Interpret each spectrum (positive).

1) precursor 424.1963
107.0857|174 C8H11+
151.0756|186 C9H11O2+
255.1384|185 C17H19O2+
269.1539|185 C18H21O2+
283.1333|198 C18H19O3+
297.1487|263 C19H21O3+
301.1440|200 C18H21O4+
315.1595|281 C19H23O4+
325.1436|281 C20H21O4+
325.1804|201
329.1384|245 C19H21O5+
343.1541|516 C20H23O5+
343.1910|252
347.1494|236 C19H23O6+
361.1651|450 C20H25O6+
371.1483|432 C21H23O6+
371.1864|417
375.1444|203 C20H23O7+
389.1595|1000 C21H25O7+
389.1989|355
406.2273|242
407.1703|735 C21H27O8+
Interpretation: Ion C21H30NO8+, likely [M+NH4]+ of C21H26O8; structure open. Confidence 0.94. Retention time: 6.3 min.

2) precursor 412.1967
229.1226|157 C15H17O2+
243.1382|164 C16H19O2+
271.1330|230 C17H19O3+
285.1489|260 C18H21O3+
289.1439|174 C17H21O4+
299.1281|229 C18H19O4+
303.1594|227 C18H23O4+
313.1437|295 C19H21O4+
313.1804|169
317.1386|295 C18H21O5+
331.1542|557 C19H23O5+
331.1908|157
335.1493|193 C18H23O6+
341.1379|157 C20H21O5+
345.1334|186 C19H21O6+
349.1649|428 C19H25O6+
359.1489|535 C20H23O6+
359.1867|259
363.1438|273 C19H23O7+
377.1598|1000 C20H25O7+
377.1983|255
395.1705|588 C20H27O8+
Interpretation: Ion C20H30NO8+, likely [M+NH4]+ of C20H26O8; structure open. Confidence 0.98. Retention time: 6.3 min.

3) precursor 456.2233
109.0649|332 C7H9O+
135.0805|327 C9H11O+
283.1332|309
297.1486|380 C19H21O3+
315.1594|396 C19H23O4+
329.1385|366 C19H21O5+
329.1753|330 C20H25O4+
343.1545|494 C20H23O5+
347.1493|309 C19H23O6+
357.1699|650 C21H25O5+
361.1275|308 C19H21O7+
361.1653|477 C20H25O6+
375.1428|356
375.1810|620 C21H27O6+
385.1643|431 C22H25O6+
389.1631|473
393.1535|360
393.1926|359
403.1747|963 C22H27O7+
421.1454|549
421.1870|1000 C22H29O8+
439.2065|386
Interpretation: Ion C22H34NO9+, likely [M+NH4]+ of C22H30O9; structure open. Confidence 0.97. Retention time: 6.4 min.

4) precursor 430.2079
215.1072|340 C14H15O2+
229.1229|382 C15H17O2+
257.1174|315
271.1334|373 C17H19O3+
275.1283|306
289.1438|354 C17H21O4+
299.1281|315 C18H19O4+
303.1229|352 C17H19O5+
303.1595|332 C18H23O4+
317.1385|573 C18H21O5+
321.1337|337 C17H21O6+
331.1542|485 C19H23O5+
335.1494|667 C18H23O6+
345.1337|324 C19H21O6+
349.1651|794 C19H25O6+
353.1599|414 C18H25O7+
359.1492|330 C20H23O6+
363.1443|590 C19H23O7+
367.1761|432 C19H27O7+
377.1596|835 C20H25O7+
381.1552|519 C19H25O8+
395.1706|1000 C20H27O8+
Interpretation: Ion C20H32NO9+, likely [M+NH4]+ of C20H28O9; structure open. Confidence 0.97. Retention time: 6.3 min.

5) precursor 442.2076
203.1067|400 C13H15O2+
221.1165|305 C13H17O3+
259.1332|243 C16H19O3+
283.1331|250 C18H19O3+
287.1281|248
301.1439|318 C18H21O4+
315.1594|281 C19H23O4+
329.1387|404 C19H21O5+
333.1335|247 C18H21O6+
343.1542|401 C20H23O5+
343.1913|253
347.1493|423 C19H23O6+
361.1652|571 C20H25O6+
365.1600|299 C19H25O7+
371.1481|255 C21H23O6+
375.1442|352 C20H23O7+
379.1765|401 C20H27O7+
389.1594|704 C21H25O7+
389.1983|385
393.1550|359 C20H25O8+
407.1701|1000 C21H27O8+
425.1833|456
Interpretation: Ion C21H32NO9+, likely [M+NH4]+ of C21H28O9; structure open. Confidence 0.98. Retention time: 6.4 min.

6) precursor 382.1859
241.1226|211 C16H17O2+
255.1385|219 C17H19O2+
257.1538|167 C17H21O2+
259.1333|206 C16H19O3+
269.1177|159 C17H17O3+
273.1489|239 C17H21O3+
283.1332|211 C18H19O3+
283.1695|223
287.1280|235 C17H19O4+
301.1438|493 C18H21O4+
301.1799|296
305.1388|219 C17H21O5+
311.1645|159
319.1543|566 C18H23O5+
319.1908|161
329.1383|485 C19H21O5+
329.1753|404
347.1490|1000 C19H23O6+
347.1864|573
365.1596|931 C19H25O7+
365.1974|295
382.1876|274 C19H28NO7+ (precursor)
Interpretation: Ion C19H28NO7+, likely [M+NH4]+ of C19H24O7; structure open. Confidence 0.95. Retention time: 6.4 min.

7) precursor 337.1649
107.0856|474 C8H11+
119.0858|372 C9H11+
133.1014|363 C10H13+
145.1013|379 C11H13+
157.1014|434 C12H13+
159.1170|378 C12H15+
171.1168|389 C13H15+
173.0962|404 C12H13O+
185.1328|384 C14H17+
187.1119|368 C13H15O+
213.1275|438 C15H17O+
217.1223|419 C14H17O2+
231.1381|476 C15H19O2+
245.1536|443 C16H21O2+
255.1382|420 C17H19O2+
259.1328|494 C16H19O3+
273.1490|705 C17H21O3+
291.1596|525 C17H23O4+
301.1440|708 C18H21O4+
301.1801|429
319.1547|1000 C18H23O5+
337.1656|893 C18H25O6+ (precursor)
Interpretation: Ion formula C18H25O6+; adduct and structure open. Confidence 1.00. Retention time: 6.2 min.

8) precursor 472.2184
109.0648|299 C7H9O+
173.0964|300 C12H13O+
215.1071|294 C14H15O2+
299.1281|341
313.1442|339 C19H21O4+
317.1389|301
327.1599|303 C20H23O4+
331.1543|394 C19H23O5+
341.1385|300 C20H21O5+
345.1334|333 C19H21O6+
359.1491|485 C20H23O6+
363.1443|292 C19H23O7+
373.1646|440 C21H25O6+
377.1617|543
387.1413|378
391.1756|654 C21H27O7+
401.1535|307
405.1529|458
409.1920|319
419.1667|782
423.1683|361
437.1812|1000 C22H29O9+
Interpretation: Ion formula C22H34NO10+; adduct and structure open. Confidence 0.99. Retention time: 6.2 min.

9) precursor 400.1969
107.0856|207 C8H11+
109.0649|231 C7H9O+
165.0913|292 C10H13O2+
183.1015|304 C10H15O3+
231.1383|194 C15H19O2+
259.1328|280 C16H19O3+
273.1484|269 C17H21O3+
287.1277|296 C17H19O4+
294.1127|717
301.1433|320 C18H21O4+
305.1382|365 C17H21O5+
319.1538|588 C18H23O5+
329.1379|202 C19H21O5+
329.1748|213
333.1330|335 C18H21O6+
337.1646|367 C18H25O6+
347.1485|512 C19H23O6+
347.1859|325
351.1440|356 C18H23O7+
365.1590|1000 C19H25O7+
365.1972|228
383.1696|452 C19H27O8+
Interpretation: Ion C19H30NO8+, likely [M+NH4]+ of C19H26O8; structure open. Confidence 0.98. Retention time: 6.4 min.

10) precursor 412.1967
229.1224|160 C15H17O2+
243.1384|176 C16H19O2+
253.1236|159
271.1332|233 C17H19O3+
285.1489|246 C18H21O3+
289.1438|195 C17H21O4+
299.1282|237 C18H19O4+
303.1596|269 C18H23O4+
313.1440|310 C19H21O4+
313.1802|169
317.1388|296 C18H21O5+
331.1542|514 C19H23O5+
331.1909|178
335.1492|176 C18H23O6+
345.1336|197 C19H21O6+
349.1650|458 C19H25O6+
359.1490|505 C20H23O6+
359.1868|292
363.1445|286 C19H23O7+
377.1597|1000 C20H25O7+
377.1983|251
395.1702|597 C20H27O8+
Interpretation: Ion C20H30NO8+, likely [M+NH4]+ of C20H26O8; structure open. Confidence 0.97. Retention time: 6.4 min.

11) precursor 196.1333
150.0915|102 C9H12NO+
164.1072|86 C10H14NO+
178.1228|1000 C11H16NO+
196.1333|870 C11H18NO2+ (precursor)
Interpretation: Ion formula C11H18NO2+; adduct and structure open. Confidence 1.00. Retention time: 6.3 min.

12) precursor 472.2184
107.0857|311 C8H11+
109.0649|384 C7H9O+
173.0964|304 C12H13O+
299.1283|324
313.1442|318 C19H21O4+
327.1592|316 C20H23O4+
331.1543|373 C19H23O5+
341.1400|309
345.1703|314 C20H25O5+
359.1493|541 C20H23O6+
373.1646|499 C21H25O6+
377.1602|570 C20H25O7+
387.1396|353
391.1756|687 C21H27O7+
401.1523|311
405.1541|543 C21H25O8+
409.1917|303
419.1638|754
419.2122|327
423.1667|376 C21H27O9+
437.1797|1000 C22H29O9+
455.1949|425
Interpretation: Ion formula C22H34NO10+; adduct and structure open. Confidence 0.99. Retention time: 6.4 min.

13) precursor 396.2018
241.1227|149
255.1383|207 C17H19O2+
269.1539|203 C18H21O2+
271.1694|142 C18H23O2+
283.1332|156 C18H19O3+
297.1489|288 C19H21O3+
301.1439|252 C18H21O4+
315.1229|147 C18H19O5+
315.1595|512 C19H23O4+
319.1547|202 C18H23O5+
325.1436|153 C20H21O4+
333.1330|216 C18H21O6+
333.1702|390 C19H25O5+
343.1544|493 C20H23O5+
343.1909|156
347.1497|151 C19H23O6+
361.1270|294
361.1651|1000 C20H25O6+
361.2025|135
379.1372|276
379.1760|847 C20H27O7+
396.2060|175 C20H30NO7+ (precursor)
Interpretation: Ion C20H30NO7+, likely [M+NH4]+ of C20H26O7; structure open. Confidence 0.99. Retention time: 6.3 min.

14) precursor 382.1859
171.1171|163 C13H15+
241.1227|207 C16H17O2+
255.1384|216 C17H19O2+
257.1541|203 C17H21O2+
259.1332|203 C16H19O3+
273.1487|240 C17H21O3+
283.1333|221 C18H19O3+
283.1696|182
287.1282|248 C17H19O4+
301.1440|578 C18H21O4+
301.1799|252
305.1390|224 C17H21O5+
311.1645|164
319.1546|558 C18H23O5+
329.1384|476 C19H21O5+
329.1756|368
333.1343|180 C18H21O6+
347.1492|983 C19H23O6+
347.1865|528
365.1590|1000 C19H25O7+
365.1972|207
382.1865|267 C19H28NO7+ (precursor)
Interpretation: Ion C19H28NO7+, likely [M+NH4]+ of C19H24O7; structure open. Confidence 0.96. Retention time: 6.3 min.

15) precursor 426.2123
127.0754|283 C7H11O2+
155.0706|330 C8H11O3+
173.0813|771 C8H13O4+
187.0966|383 C9H15O4+
285.1488|249 C18H21O3+
299.1645|290 C19H23O3+
303.1595|215 C18H23O4+
313.1439|265 C19H21O4+
327.1593|453 C20H23O4+
331.1544|280 C19H23O5+
345.1324|246
345.1703|601 C20H25O5+
355.1542|232 C21H23O5+
359.1495|256 C20H23O6+
363.1433|261 C19H23O7+
363.1810|344 C20H27O6+
373.1648|646 C21H25O6+
377.1631|203
391.1367|303
391.1758|1000 C21H27O7+
409.1475|277
409.1868|520 C21H29O8+
Interpretation: Ion C21H32NO8+, likely [M+NH4]+ of C21H28O8; structure open. Confidence 0.96. Retention time: 6.3 min.

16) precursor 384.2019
115.0754|85 C6H11O2+
117.0911|1000 C6H13O2+
175.1331|387 C9H19O3+
229.1226|75
233.1748|127 C12H25O4+
243.1383|81 C16H19O2+
257.1539|91 C17H21O2+
271.1334|73 C17H19O3+
285.1490|123 C18H21O3+
289.1440|98 C17H21O4+
303.1594|187 C18H23O4+
307.1546|92 C17H23O5+
313.1439|73 C19H21O4+
321.1335|79 C17H21O6+
321.1702|148 C18H25O5+
331.1545|206 C19H23O5+
335.1496|87 C18H23O6+
349.1277|114
349.1652|340 C19H25O6+
367.1368|96
367.1761|216 C19H27O7+
367.2690|272
Interpretation: Ion C19H30NO7+, likely [M+NH4]+ of C19H26O7; structure open. Confidence 0.99. Retention time: 6.4 min.

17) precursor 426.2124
285.1487|266 C18H21O3+
299.1280|183 C18H19O4+
299.1645|225 C19H23O3+
303.1596|192 C18H23O4+
313.1440|280 C19H21O4+
317.1754|222 C19H25O4+
327.1595|357 C20H23O4+
331.1544|325 C19H23O5+
345.1328|203 C19H21O6+
345.1700|595 C20H25O5+
349.1652|202 C19H25O6+
355.1542|219 C21H23O5+
359.1494|229 C20H23O6+
363.1431|255 C19H23O7+
363.1810|392 C20H27O6+
373.1646|623 C21H25O6+
373.2027|186
377.1604|226 C20H25O7+
391.1367|331
391.1757|1000 C21H27O7+
409.1465|222
409.1864|485 C21H29O8+
Interpretation: Ion C21H32NO8+, likely [M+NH4]+ of C21H28O8; structure open. Confidence 0.96. Retention time: 6.4 min.

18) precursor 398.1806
243.1381|257 C16H19O2+
257.1175|266 C16H17O3+
257.1539|237 C17H21O2+
271.1332|320 C17H19O3+
285.1488|251 C18H21O3+
289.1437|340 C17H21O4+
299.1282|298 C18H19O4+
299.1645|401
303.1228|377 C17H19O5+
303.1593|273 C18H23O4+
317.1384|612 C18H21O5+
317.1752|577
327.1596|311
335.1490|607 C18H23O6+
335.1861|310
345.1329|452 C19H21O6+
345.1703|757
349.1282|312 C18H21O7+
363.1435|1000 C19H23O7+
363.1810|968
381.1539|755 C19H25O8+
381.1926|441
Interpretation: Ion C19H28NO8+, likely [M+NH4]+ of C19H24O8; structure open. Confidence 0.98. Retention time: 6.3 min.

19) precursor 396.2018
229.1227|144 C15H17O2+
241.1226|185
255.1384|208 C17H19O2+
269.1538|234 C18H21O2+
273.1489|145 C17H21O3+
283.1333|188 C18H19O3+
287.1646|170 C18H23O3+
297.1488|303 C19H21O3+
301.1442|228 C18H21O4+
315.1232|172 C18H19O5+
315.1594|548 C19H23O4+
319.1547|212 C18H23O5+
325.1438|186 C20H21O4+
333.1332|251 C18H21O6+
333.1703|435 C19H25O5+
343.1544|595 C20H23O5+
347.1499|144 C19H23O6+
361.1272|333
361.1652|1000 C20H25O6+
361.2024|146
379.1376|339
379.1761|796 C20H27O7+
Interpretation: Ion C20H30NO7+, likely [M+NH4]+ of C20H26O7; structure open. Confidence 0.99. Retention time: 6.2 min.

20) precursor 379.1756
109.0649|354 C7H9O+
119.0856|372 C9H11+
133.1014|468 C10H13+
145.1013|357 C11H13+
157.1013|403 C12H13+
171.1170|403 C13H15+
199.1118|383 C14H15O+
213.1276|388 C15H17O+
227.1069|347 C15H15O2+
231.1380|394 C15H19O2+
241.1213|439
255.1381|475 C17H19O2+
269.1541|434 C18H21O2+
283.1339|402 C18H19O3+
297.1490|475 C19H21O3+
301.1442|544 C18H21O4+
315.1595|668 C19H23O4+
333.1705|407 C19H25O5+
343.1541|649 C20H23O5+
361.1653|952 C20H25O6+
362.1654|493
379.1760|1000 C20H27O7+ (precursor)
Interpretation: Ion formula C20H27O7+; adduct and structure open. Confidence 1.00. Retention time: 6.4 min.

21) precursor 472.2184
95.0494|319 C6H7O+
101.0599|327 C5H9O2+
123.0806|327 C8H11O+
161.0966|312 C11H13O+
177.0911|367 C11H13O2+
299.1293|363
313.1449|366
331.1555|367
345.1342|343 C19H21O6+
359.1505|565
373.1652|476 C21H25O6+
373.2034|329
377.1611|498
387.1407|352
391.1763|689 C21H27O7+
401.1512|375
401.2041|380 C19H31NO8+•
405.1544|518 C21H25O8+
409.1925|310
419.1667|790
423.1684|452
437.1812|1000 C22H29O9+
Interpretation: Ion formula C22H34NO10+; adduct and structure open. Confidence 0.99. Retention time: 6.3 min.

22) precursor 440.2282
299.1282|313
299.1647|305 C19H23O3+
313.1441|340 C19H21O4+
313.1805|313 C20H25O3+
327.1230|318 C19H19O5+
327.1599|353 C20H23O4+
331.1546|323 C19H23O5+
341.1386|333 C20H21O5+
341.1756|526 C21H25O4+
345.1335|417 C19H21O6+
345.1707|452 C20H25O5+
359.1497|524 C20H23O6+
359.1867|605 C21H27O5+
369.1701|406 C22H25O5+
377.1598|579 C20H25O7+
387.1425|339
387.1811|785 C22H27O6+
391.1355|324
405.1536|896
405.1922|1000 C22H29O7+
423.1562|628
423.2066|361
Interpretation: Ion formula C22H34NO8+; adduct and structure open. Confidence 0.99. Retention time: 6.4 min.

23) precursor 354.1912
145.1013|117 C11H13+
201.1275|122 C14H17O+
217.1226|209 C14H17O2+
227.1430|129 C16H19O+
231.1382|204 C15H19O2+
245.1177|223 C15H17O3+
245.1541|250 C16H21O2+
255.1382|190 C17H19O2+
259.1333|175 C16H19O3+
263.1279|422 C15H19O4+
273.1490|488 C17H21O3+
277.1442|139 C16H21O4+
291.1234|152 C16H19O5+
291.1595|467 C17H23O4+
301.1440|415 C18H21O4+
301.1801|203
319.1181|177
319.1544|979 C18H23O5+
319.1907|181
337.1283|182
337.1651|1000 C18H25O6+
354.1925|234 C18H28NO6+ (precursor)
Interpretation: Ion C18H28NO6+, likely [M+NH4]+ of C18H24O6; structure open. Confidence 0.98. Retention time: 6.4 min.

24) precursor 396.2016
241.1227|138
255.1386|194 C17H19O2+
269.1538|232 C18H21O2+
273.1489|147 C17H21O3+
283.1329|144 C18H19O3+
287.1643|172 C18H23O3+
297.1489|245 C19H21O3+
301.1438|217 C18H21O4+
315.1227|139 C18H19O5+
315.1592|514 C19H23O4+
319.1543|193 C18H23O5+
325.1436|128 C20H21O4+
333.1329|191 C18H21O6+
333.1701|394 C19H25O5+
343.1541|462 C20H23O5+
343.1909|152
347.1498|128 C19H23O6+
361.1271|257
361.1649|1000 C20H25O6+
361.2028|143
379.1373|272
379.1760|710 C20H27O7+
Interpretation: Ion C20H30NO7+, likely [M+NH4]+ of C20H26O7; structure open. Confidence 0.99. Retention time: 6.4 min.

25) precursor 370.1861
187.1117|153 C13H15O+
215.1072|172
229.1227|219 C15H17O2+
243.1384|234 C16H19O2+
247.1335|221 C15H19O3+
257.1173|204 C16H17O3+
261.1489|183 C16H21O3+
271.1333|243 C17H19O3+
271.1693|156
275.1281|270 C16H19O4+
289.1437|509 C17H21O4+
289.1796|164
293.1389|244 C16H21O5+
299.1644|166
303.1229|202 C17H19O5+
307.1542|469 C17H23O5+
317.1384|474 C18H21O5+
317.1752|335
321.1337|237 C17H21O6+
335.1491|1000 C18H23O6+
335.1861|368
353.1597|665 C18H25O7+
Interpretation: Ion C18H28NO7+, likely [M+NH4]+ of C18H24O7; structure open. Confidence 0.99. Retention time: 6.4 min.

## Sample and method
Source given for the study: environmental samples
Acquired on: Q Exactive
Study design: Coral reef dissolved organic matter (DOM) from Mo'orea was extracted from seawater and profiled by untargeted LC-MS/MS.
Method: Q Exactive LC-MS/MS, PPL extract
Setting: coral reef, Mo'orea
Material: seawater DOM (PPL extract)
Study: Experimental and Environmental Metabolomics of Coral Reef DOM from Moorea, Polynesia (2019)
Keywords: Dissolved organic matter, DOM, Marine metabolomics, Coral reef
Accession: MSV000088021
